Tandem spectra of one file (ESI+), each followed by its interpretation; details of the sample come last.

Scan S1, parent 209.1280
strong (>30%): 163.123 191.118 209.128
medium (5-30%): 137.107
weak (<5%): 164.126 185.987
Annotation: The ion is C11H17N2O2+. Confidence 0.98. Retention time: 3.2 min.
Peak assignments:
  209.128 = precursor
  191.118 = C11H15N2O+ (H2O lost)
  163.123 = C10H15N2+ (CH2O2 lost)
  137.107 = C8H13N2+ (C3H4O2 lost)

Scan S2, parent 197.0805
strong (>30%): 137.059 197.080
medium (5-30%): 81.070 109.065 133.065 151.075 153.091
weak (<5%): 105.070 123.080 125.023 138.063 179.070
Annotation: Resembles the [M+H]+ spectrum of Terrein (CCCC1CC(=O)C(=O)C1=O, m/z 155.0703); the precursor differs by +C2H2O. 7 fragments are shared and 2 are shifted. Likely C10H12O4, observed as [M+H]+. Most simply an acetyl group added, position undetermined. The link is tentative. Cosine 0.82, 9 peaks. Retention time: 3.3 min.
Peak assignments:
  197.080 = precursor
  179.070 = C10H11O3+ (H2O lost)
  151.075 = C9H11O2+ (CH2O2 lost)
  137.059 = C8H9O2+ (C2H4O2 lost)
  133.065 = C9H9O+ (CH2O2 + H2O lost)
  123.080 = C8H11O+ (C2H2O3 lost)
  109.065 = C7H9O+ (C3H4O3 lost)
  81.070 = C6H9+

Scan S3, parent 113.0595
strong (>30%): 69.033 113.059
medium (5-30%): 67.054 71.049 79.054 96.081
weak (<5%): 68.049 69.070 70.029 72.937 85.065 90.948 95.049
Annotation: The ion is C6H9O2+. Confidence 1.00. Retention time: 3.2 min.
Structure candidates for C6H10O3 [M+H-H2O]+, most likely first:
  (Hydroxyethyl)methacrylate, C=C(C)C(=O)OCCO: 0.39
  none of these: 0.61
Peak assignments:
  113.059 = precursor
  95.049 = C6H7O+ (H2O lost)
  85.065 = C5H9O+ (CO lost)
  71.049 = C4H7O+ (C2H2O lost)
  69.070 = C5H9+ (CO2 lost)
  69.033 = C4H5O+ (C2H4O lost)
  67.054 = C5H7+ (CH2O2 lost)

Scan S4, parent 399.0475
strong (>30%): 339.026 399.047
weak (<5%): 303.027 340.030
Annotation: Unassigned. Retention time: 3.2 min.

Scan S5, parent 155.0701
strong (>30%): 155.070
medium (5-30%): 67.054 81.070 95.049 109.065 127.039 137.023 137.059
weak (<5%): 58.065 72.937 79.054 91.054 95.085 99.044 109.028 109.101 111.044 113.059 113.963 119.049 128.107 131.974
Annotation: Likely formula C8H10O3 ([M+H]+, ion C8H11O3+). Confidence 0.79. Retention time: 2.9 min.
Peak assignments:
  155.070 = precursor
  137.059 = C8H9O2+ (H2O lost)
  127.039 = C6H7O3+ (C2H4 lost)
  119.049 = C8H7O+ (2 H2O lost)
  113.059 = C6H9O2+ (C2H2O lost)
  111.044 = C6H7O2+ (C2H4O lost)
  109.065 = C7H9O+ (CH2O2 lost)
  109.028 = C6H5O2+ (C2H6O lost)
  99.044 = C5H7O2+ (C3H4O lost)
  95.049 = C6H7O+ (C2H4O2 lost)
  91.054 = C7H7+ (CH2O2 + H2O lost)
  81.070 = C6H9+ (C2H2O3 lost)
  79.054 = C6H7+ (C2H4O3 lost)
  67.054 = C5H7+ (C3H4O3 lost)

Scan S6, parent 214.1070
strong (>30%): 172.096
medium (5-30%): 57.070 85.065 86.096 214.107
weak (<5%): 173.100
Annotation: The ion is C10H16NO4+. Confidence 1.00. Retention time: 3.2 min.
Peak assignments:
  214.107 = precursor
  172.096 = C8H14NO3+ (C2H2O lost)
  86.096 = C5H12N+
  85.065 = C5H9O+
  57.070 = C4H9+

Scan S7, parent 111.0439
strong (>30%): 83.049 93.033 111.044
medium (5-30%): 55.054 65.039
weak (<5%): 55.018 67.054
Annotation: The ion is C6H7O2+. Confidence 1.00. Retention time: 3.3 min.
Peak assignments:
  111.044 = precursor
  93.033 = C6H5O+ (H2O lost)
  83.049 = C5H7O+ (CO lost)
  67.054 = C5H7+ (CO2 lost)
  65.039 = C5H5+ (CH2O2 lost)
  55.054 = C4H7+ (C2O2 lost)
  55.018 = C3H3O+ (C3H4O lost)

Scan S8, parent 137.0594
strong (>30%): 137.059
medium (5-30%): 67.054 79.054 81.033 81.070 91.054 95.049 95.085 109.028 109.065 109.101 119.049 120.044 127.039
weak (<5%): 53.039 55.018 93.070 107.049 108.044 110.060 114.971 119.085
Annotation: The ion is C8H9O2+. Confidence 1.00. Retention time: 3.1 min.
Peak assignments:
  137.059 = precursor
  119.049 = C8H7O+ (H2O lost)
  109.065 = C7H9O+ (CO lost)
  109.028 = C6H5O2+ (C2H4 lost)
  107.049 = C7H7O+ (CH2O lost)
  95.049 = C6H7O+ (C2H2O lost)
  93.070 = C7H9+ (CO2 lost)
  91.054 = C7H7+ (CH2O2 lost)
  81.070 = C6H9+ (C2O2 lost)
  81.033 = C5H5O+ (C3H4O lost)
  79.054 = C6H7+ (C2H2O2 lost)
  67.054 = C5H7+ (C3H2O2 lost)
  55.018 = C3H3O+ (C5H6O lost)
  53.039 = C4H5+ (C4H4O2 lost)

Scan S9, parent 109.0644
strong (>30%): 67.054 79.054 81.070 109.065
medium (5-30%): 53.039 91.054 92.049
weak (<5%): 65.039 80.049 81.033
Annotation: The ion is C7H9O+. Confidence 1.00. Retention time: 2.6 min.
Peak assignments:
  109.065 = precursor
  91.054 = C7H7+ (H2O lost)
  81.070 = C6H9+ (CO lost)
  81.033 = C5H5O+ (C2H4 lost)
  79.054 = C6H7+ (CH2O lost)
  67.054 = C5H7+ (C2H2O lost)
  65.039 = C5H5+ (C2H4O lost)
  53.039 = C4H5+ (C3H4O lost)

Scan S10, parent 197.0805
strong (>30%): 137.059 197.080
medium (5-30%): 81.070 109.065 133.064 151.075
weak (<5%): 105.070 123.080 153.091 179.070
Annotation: Level 3: related to the [M+H]+ ion of Terrein, CCCC1CC(=O)C(=O)C1=O, with +C2H2O (+42.0106 Da). (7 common, 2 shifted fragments) So [M+H]+ of C10H12O4. Probably an acetyl group added; the site is not known. The scaffold is a hypothesis. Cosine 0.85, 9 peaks. Retention time: 3.1 min.
Peak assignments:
  197.080 = precursor
  179.070 = C10H11O3+ (H2O lost)
  151.075 = C9H11O2+ (CH2O2 lost)
  137.059 = C8H9O2+ (C2H4O2 lost)
  133.064 = C9H9O+ (CH2O2 + H2O lost)
  123.080 = C8H11O+ (C2H2O3 lost)
  109.065 = C7H9O+ (C3H4O3 lost)
  81.070 = C6H9+

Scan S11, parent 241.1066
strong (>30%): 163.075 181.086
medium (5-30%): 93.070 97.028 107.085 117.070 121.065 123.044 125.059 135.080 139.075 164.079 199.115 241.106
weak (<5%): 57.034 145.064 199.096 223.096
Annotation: Likely formula C12H16O5 ([M+H]+, ion C12H17O5+). Confidence 0.97. Retention time: 3.2 min.
Peak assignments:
  241.106 = precursor
  223.096 = C12H15O4+ (H2O lost)
  199.096 = C10H15O4+ (C2H2O lost)
  181.086 = C10H13O3+ (C2H4O2 lost)
  163.075 = C10H11O2+ (C2H6O3 lost)
  145.064 = C10H9O+ (C2H8O4 lost)
  139.075 = C8H11O2+
  135.080 = C9H11O+
  125.059 = C7H9O2+
  123.044 = C7H7O2+
  121.065 = C8H9O+
  117.070 = C9H9+
  107.085 = C8H11+
  97.028 = C5H5O2+
  93.070 = C7H9+
  57.034 = C3H5O+

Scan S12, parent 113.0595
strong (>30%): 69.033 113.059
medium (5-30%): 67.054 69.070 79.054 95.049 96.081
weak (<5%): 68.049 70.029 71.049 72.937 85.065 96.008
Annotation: The ion is C6H9O2+. May be an in-source fragment. Confidence 1.00. Retention time: 3.0 min.
Peak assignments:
  113.059 = precursor
  95.049 = C6H7O+ (H2O lost)
  85.065 = C5H9O+ (CO lost)
  71.049 = C4H7O+ (C2H2O lost)
  69.070 = C5H9+ (CO2 lost)
  69.033 = C4H5O+ (C2H4O lost)
  67.054 = C5H7+ (CH2O2 lost)

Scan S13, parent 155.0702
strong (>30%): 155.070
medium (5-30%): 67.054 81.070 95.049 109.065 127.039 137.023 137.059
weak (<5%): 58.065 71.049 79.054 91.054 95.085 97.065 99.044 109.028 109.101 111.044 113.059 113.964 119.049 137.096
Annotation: Likely formula C8H10O3 ([M+H]+, ion C8H11O3+). Confidence 0.79. Retention time: 2.7 min.
Peak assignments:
  155.070 = precursor
  137.059 = C8H9O2+ (H2O lost)
  127.039 = C6H7O3+ (C2H4 lost)
  119.049 = C8H7O+ (2 H2O lost)
  113.059 = C6H9O2+ (C2H2O lost)
  111.044 = C6H7O2+ (C2H4O lost)
  109.065 = C7H9O+ (CH2O2 lost)
  109.028 = C6H5O2+ (C2H6O lost)
  99.044 = C5H7O2+ (C3H4O lost)
  97.065 = C6H9O+ (C2H2O2 lost)
  95.049 = C6H7O+ (C2H4O2 lost)
  91.054 = C7H7+ (CH2O2 + H2O lost)
  81.070 = C6H9+ (C2H2O3 lost)
  79.054 = C6H7+ (C2H4O3 lost)
  71.049 = C4H7O+ (C4H4O2 lost)
  67.054 = C5H7+ (C3H4O3 lost)

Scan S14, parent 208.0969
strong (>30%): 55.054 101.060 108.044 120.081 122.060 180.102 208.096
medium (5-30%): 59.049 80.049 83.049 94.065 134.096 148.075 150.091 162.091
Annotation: The ion is C11H14NO3+. Confidence 0.99. Retention time: 2.7 min.
Peak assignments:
  208.096 = precursor
  180.102 = C10H14NO2+ (CO lost)
  162.091 = C10H12NO+ (CH2O2 lost)
  150.091 = C9H12NO+ (C2H2O2 lost)
  148.075 = C9H10NO+ (C2H4O2 lost)
  134.096 = C9H12N+ (C2H2O3 lost)
  122.060 = C7H8NO+ (C4H6O2 lost)
  120.081 = C8H10N+ (C3H4O3 lost)
  108.044 = C6H6NO+
  101.060 = C5H9O2+
  94.065 = C6H8N+
  83.049 = C5H7O+
  80.049 = C5H6N+
  59.049 = C3H7O+
  55.054 = C4H7+

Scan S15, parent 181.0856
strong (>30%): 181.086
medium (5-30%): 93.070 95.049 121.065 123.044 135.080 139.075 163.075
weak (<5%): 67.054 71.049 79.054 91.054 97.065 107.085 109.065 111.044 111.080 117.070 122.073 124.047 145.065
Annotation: The ion is C10H13O3+. Confidence 1.00. Retention time: 2.7 min.
Peak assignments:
  181.086 = precursor
  163.075 = C10H11O2+ (H2O lost)
  145.065 = C10H9O+ (2 H2O lost)
  139.075 = C8H11O2+ (C2H2O lost)
  135.080 = C9H11O+ (CH2O2 lost)
  123.044 = C7H7O2+ (C3H6O lost)
  122.073 = C8H10O+•
  121.065 = C8H9O+ (C2H4O2 lost)
  117.070 = C9H9+ (CH2O2 + H2O lost)
  111.080 = C7H11O+ (C3H2O2 lost)
  111.044 = C6H7O2+ (C4H6O lost)
  109.065 = C7H9O+ (C3H4O2 lost)
  107.085 = C8H11+ (C2H2O3 lost)
  97.065 = C6H9O+ (C4H4O2 lost)
  95.049 = C6H7O+ (C4H6O2 lost)
  93.070 = C7H9+ (C3H4O3 lost)
  91.054 = C7H7+ (C3H6O3 lost)
  79.054 = C6H7+
  71.049 = C4H7O+
  67.054 = C5H7+

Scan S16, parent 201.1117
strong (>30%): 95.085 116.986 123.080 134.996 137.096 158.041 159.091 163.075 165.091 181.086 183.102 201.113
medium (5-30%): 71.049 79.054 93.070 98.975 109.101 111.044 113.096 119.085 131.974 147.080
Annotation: The ion is C10H17O4+. Confidence 1.00. Retention time: 3.1 min.
Peak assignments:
  201.113 = precursor
  183.102 = C10H15O3+ (H2O lost)
  165.091 = C10H13O2+ (2 H2O lost)
  147.080 = C10H11O+ (3 H2O lost)
  137.096 = C9H13O+ (CH2O2 + H2O lost)
  123.080 = C8H11O+ (C2H6O3 lost)
  119.085 = C9H11+ (CH6O4 lost)
  113.096 = C7H13O+ (C3H4O3 lost)
  111.044 = C6H7O2+ (C4H10O2 lost)
  109.101 = C8H13+ (C2H4O4 lost)
  95.085 = C7H11+
  93.070 = C7H9+
  79.054 = C6H7+
  71.049 = C4H7O+

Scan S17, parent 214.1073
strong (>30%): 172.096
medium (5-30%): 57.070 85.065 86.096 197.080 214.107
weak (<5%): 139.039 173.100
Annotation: The ion is C10H16NO4+. Confidence 1.00. Retention time: 2.8 min.
Peak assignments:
  214.107 = precursor
  197.080 = C10H13O4+ (NH3 lost)
  172.096 = C8H14NO3+ (C2H2O lost)
  139.039 = C7H7O3+ (C3H9NO lost)
  86.096 = C5H12N+
  85.065 = C5H9O+
  57.070 = C4H9+

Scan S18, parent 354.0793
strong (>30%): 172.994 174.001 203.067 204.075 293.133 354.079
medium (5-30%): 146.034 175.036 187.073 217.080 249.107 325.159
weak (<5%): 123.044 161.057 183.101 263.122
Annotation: No annotation. Retention time: 3.4 min.

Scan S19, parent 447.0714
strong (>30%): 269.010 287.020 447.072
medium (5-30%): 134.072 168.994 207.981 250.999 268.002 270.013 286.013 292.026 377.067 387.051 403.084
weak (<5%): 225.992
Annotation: No annotation. Retention time: 2.8 min.

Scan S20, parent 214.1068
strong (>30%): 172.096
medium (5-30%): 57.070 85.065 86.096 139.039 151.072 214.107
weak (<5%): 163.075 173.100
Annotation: The ion is C10H16NO4+. Confidence 1.00. Retention time: 3.1 min.
Peak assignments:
  214.107 = precursor
  172.096 = C8H14NO3+ (C2H2O lost)
  139.039 = C7H7O3+ (C3H9NO lost)
  86.096 = C5H12N+
  85.065 = C5H9O+
  57.070 = C4H9+

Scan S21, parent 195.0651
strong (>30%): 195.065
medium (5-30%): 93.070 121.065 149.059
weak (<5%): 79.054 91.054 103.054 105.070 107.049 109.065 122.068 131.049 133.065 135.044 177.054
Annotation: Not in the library, but it fragments like Cantharidin (CC12C(=O)OC(=O)C1(C)C1CCC2O1) offset by -2.0157 = -H2. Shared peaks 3, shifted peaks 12. Likely C10H10O4, observed as [M+H]+. Suggests two fewer hydrogens (one more ring or double bond). The link is tentative. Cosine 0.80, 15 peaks. Retention time: 2.8 min.
Peak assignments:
  195.065 = precursor
  177.054 = C10H9O3+ (H2O lost)
  149.059 = C9H9O2+ (CH2O2 lost)
  135.044 = C8H7O2+ (C2H4O2 lost)
  133.065 = C9H9O+ (CH2O3 lost)
  131.049 = C9H7O+ (CH2O2 + H2O lost)
  121.065 = C8H9O+ (C2H2O3 lost)
  109.065 = C7H9O+ (C3H2O3 lost)
  107.049 = C7H7O+ (C3H4O3 lost)
  105.070 = C8H9+ (C2H2O4 lost)
  103.054 = C8H7+ (C2H4O4 lost)
  93.070 = C7H9+
  91.054 = C7H7+
  79.054 = C6H7+

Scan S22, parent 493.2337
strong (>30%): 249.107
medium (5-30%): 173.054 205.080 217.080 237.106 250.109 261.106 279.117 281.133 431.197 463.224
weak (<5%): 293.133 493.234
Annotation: Not annotated. Retention time: 3.1 min.

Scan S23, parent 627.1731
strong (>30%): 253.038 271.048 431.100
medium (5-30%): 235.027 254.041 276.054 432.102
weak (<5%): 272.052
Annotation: Unknown. Retention time: 2.6 min.

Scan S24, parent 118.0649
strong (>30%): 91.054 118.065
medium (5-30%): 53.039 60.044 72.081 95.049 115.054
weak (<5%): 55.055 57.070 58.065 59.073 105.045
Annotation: The ion is C8H8N+. Confidence 1.00. Retention time: 3.1 min.
Peak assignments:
  118.065 = precursor
  91.054 = C7H7+ (HCN lost)
  53.039 = C4H5+ (C4H3N lost)

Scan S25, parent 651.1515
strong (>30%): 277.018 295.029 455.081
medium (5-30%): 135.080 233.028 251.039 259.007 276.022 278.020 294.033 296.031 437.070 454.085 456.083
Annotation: Unassigned. Retention time: 2.7 min.

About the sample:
Source: Alternaria
Instrument: Q Exactive
Material: fungal culture extract
Extract: ethyl acetate
Method: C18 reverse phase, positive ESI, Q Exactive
Time: 3 weeks
Project: Chemical and Genetic Fungal Diversity
